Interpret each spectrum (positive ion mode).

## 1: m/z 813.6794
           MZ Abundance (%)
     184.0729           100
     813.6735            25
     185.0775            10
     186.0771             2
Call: Ion C47H94N2O6P+, likely [M+H]+ of C47H93N2O6P; structure open. Class: Sphingolipids. Estimated probability 0.97. Retention time: 1.8 min.
Peaks: 184.0729: C5H15NO4P+

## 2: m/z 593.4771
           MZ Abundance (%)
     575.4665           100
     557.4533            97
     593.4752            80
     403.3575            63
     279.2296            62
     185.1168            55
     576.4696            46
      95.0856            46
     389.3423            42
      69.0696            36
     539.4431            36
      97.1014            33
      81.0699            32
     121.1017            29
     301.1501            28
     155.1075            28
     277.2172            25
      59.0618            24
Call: Composition C36H65O6+; not identified further. Estimated probability 0.91. Retention time: 1.5 min.
Peaks: 593.4752: C36H65O6+ (precursor); 575.4665: C36H63O5+ (loss of H2O); 557.4533: C36H61O4+ (loss of 2 H2O); 539.4431: C36H59O3+ (loss of 3 H2O); 403.3575: C27H47O2+; 389.3423: C26H45O2+; 277.2172: C18H29O2+; 185.1168: C10H17O3+; 155.1075: C9H15O2+; 121.1017: C9H13+; 97.1014: C7H13+; 95.0856: C7H11+; 81.0699: C6H9+; 69.0696: C5H9+

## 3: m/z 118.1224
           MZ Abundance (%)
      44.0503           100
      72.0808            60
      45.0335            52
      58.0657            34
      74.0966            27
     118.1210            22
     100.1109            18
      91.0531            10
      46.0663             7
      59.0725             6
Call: [M+H]+, C6H15NO, CCN(CC)CCO, N,N-Diethylethanolamine [level 2] Regioisomers cannot be ruled out by MS2. Compound class: Organonitrogen compounds. Retention time: 2.0 min.
Peaks: 74.0966: C4H12N+ (loss of C2H4O); 72.0808: C4H10N+ (loss of C2H6O); 58.0657: C3H8N+ (loss of C3H8O); 45.0335: C2H5O+ (loss of C4H11N); 44.0503: C2H6N+ (loss of C4H10O)

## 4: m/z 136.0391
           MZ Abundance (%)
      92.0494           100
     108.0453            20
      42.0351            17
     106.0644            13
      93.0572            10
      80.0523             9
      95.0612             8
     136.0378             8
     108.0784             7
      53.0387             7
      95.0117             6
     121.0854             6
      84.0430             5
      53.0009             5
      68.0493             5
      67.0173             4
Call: Composition C7H6NO2+; not identified further. This ion alone may not settle the call. Estimated probability 0.97. Retention time: 1.4 min.
Peaks: 136.0378: C7H6NO2+ (precursor); 95.0117: C5H3O2+ (loss of C2H3N); 92.0494: C6H6N+ (loss of CO2); 67.0173: C4H3O+ (loss of C3H3NO); 53.0387: C4H5+ (loss of C3HNO2)

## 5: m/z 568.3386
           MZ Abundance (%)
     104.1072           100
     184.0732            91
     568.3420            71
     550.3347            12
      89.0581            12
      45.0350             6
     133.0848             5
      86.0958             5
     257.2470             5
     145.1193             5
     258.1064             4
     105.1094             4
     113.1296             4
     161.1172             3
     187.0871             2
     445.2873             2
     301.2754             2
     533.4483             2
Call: Fragments are those of a lysophosphatidylcholine. Mass fits LPC 22:6, C30H50NO7P, as [M+H]+. Double-bond position and branching are not determined. Retention time: 1.2 min.
Peaks: 568.3420: C30H51NO7P+ (precursor); 257.2470: C16H33O2+; 184.0732: C5H15NO4P+; 104.1072: C5H14NO+; 86.0958: C5H12N+

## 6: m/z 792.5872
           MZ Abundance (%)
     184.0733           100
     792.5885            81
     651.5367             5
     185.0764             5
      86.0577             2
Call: [M+H]+ of PC O-38:6, C46H82NO7P (rule-based lipid annotation). Only the total of carbons and double bonds is known. Retention time: 1.2 min.
Peaks: 792.5885: C46H83NO7P+ (precursor); 651.5367: C43H71O4+; 184.0733: C5H15NO4P+

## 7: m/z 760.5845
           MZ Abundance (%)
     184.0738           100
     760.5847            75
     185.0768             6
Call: Ion C42H83NO8P+, likely [M+H]+ of C42H82NO8P; structure open. Class: Glycerophospholipids. Estimated probability 0.98. Retention time: 1.0 min.
Peaks: 760.5847: C42H83NO8P+ (precursor); 184.0738: C5H15NO4P+

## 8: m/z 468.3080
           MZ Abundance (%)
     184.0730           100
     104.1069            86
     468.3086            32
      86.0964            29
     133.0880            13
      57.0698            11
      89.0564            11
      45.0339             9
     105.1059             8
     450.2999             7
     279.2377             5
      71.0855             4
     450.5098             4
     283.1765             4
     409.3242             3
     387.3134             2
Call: Fragments are those of a lysophosphatidylcholine. Mass fits LPC 14:0, C22H46NO7P, as [M+H]+. Retention time: 1.8 min.
Peaks: 468.3086: C22H47NO7P+ (precursor); 450.2999: C22H45NO6P+ (loss of H2O); 184.0730: C5H15NO4P+; 133.0880: C9H11N+•; 104.1069: C5H14NO+; 86.0964: C5H12N+; 71.0855: C5H11+; 57.0698: C4H9+; 45.0339: C2H5O+

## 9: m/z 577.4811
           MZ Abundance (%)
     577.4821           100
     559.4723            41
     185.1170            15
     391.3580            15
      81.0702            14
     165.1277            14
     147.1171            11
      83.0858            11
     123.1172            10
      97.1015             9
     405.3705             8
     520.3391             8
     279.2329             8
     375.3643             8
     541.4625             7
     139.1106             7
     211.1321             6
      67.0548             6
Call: Best ion formula, uncertain: C36H65O5+. Estimated probability 0.81. Retention time: 1.5 min.
Peaks: 577.4821: C36H65O5+ (precursor); 559.4723: C36H63O4+ (loss of H2O); 541.4625: C36H61O3+ (loss of 2 H2O); 405.3705: C27H49O2+; 391.3580: C26H47O2+; 279.2329: C18H31O2+; 211.1321: C12H19O3+; 185.1170: C10H17O3+; 165.1277: C11H17O+; 147.1171: C11H15+; 139.1106: C9H15O+; 123.1172: C9H15+; 97.1015: C7H13+; 83.0858: C6H11+; 81.0702: C6H9+; 67.0548: C5H7+

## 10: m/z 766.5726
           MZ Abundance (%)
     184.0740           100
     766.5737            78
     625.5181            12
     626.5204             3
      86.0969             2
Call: [M+H]+ of PC O-36:5, C44H80NO7P (rule-based lipid annotation). Sum composition; the individual chains are not resolved. Retention time: 1.1 min.
Peaks: 766.5737: C44H81NO7P+ (precursor); 184.0740: C5H15NO4P+

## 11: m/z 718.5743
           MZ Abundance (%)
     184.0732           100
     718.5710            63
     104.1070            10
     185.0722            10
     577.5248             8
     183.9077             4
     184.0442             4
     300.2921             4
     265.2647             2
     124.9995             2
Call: Lipid: PC O-32:1 (C40H80NO7P, [M+H]+). Retention time: 1.9 min.
Peaks: 718.5710: C40H81NO7P+ (precursor); 184.0732: C5H15NO4P+; 104.1070: C5H14NO+

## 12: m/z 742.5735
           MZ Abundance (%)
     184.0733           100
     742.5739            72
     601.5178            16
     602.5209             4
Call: [M+H]+ of PC O-34:3, C42H80NO7P (rule-based lipid annotation). Sum composition; the individual chains are not resolved. Retention time: 1.1 min.
Peaks: 742.5739: C42H81NO7P+ (precursor); 601.5178: C39H69O4+; 184.0733: C5H15NO4P+

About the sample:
Sample origin: Homo sapiens
Acquired on: 6545 Q-TOF LC/MS
Dose: 10 uL injection
Title: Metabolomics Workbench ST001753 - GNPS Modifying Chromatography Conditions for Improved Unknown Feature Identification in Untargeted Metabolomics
Keywords: GNPS
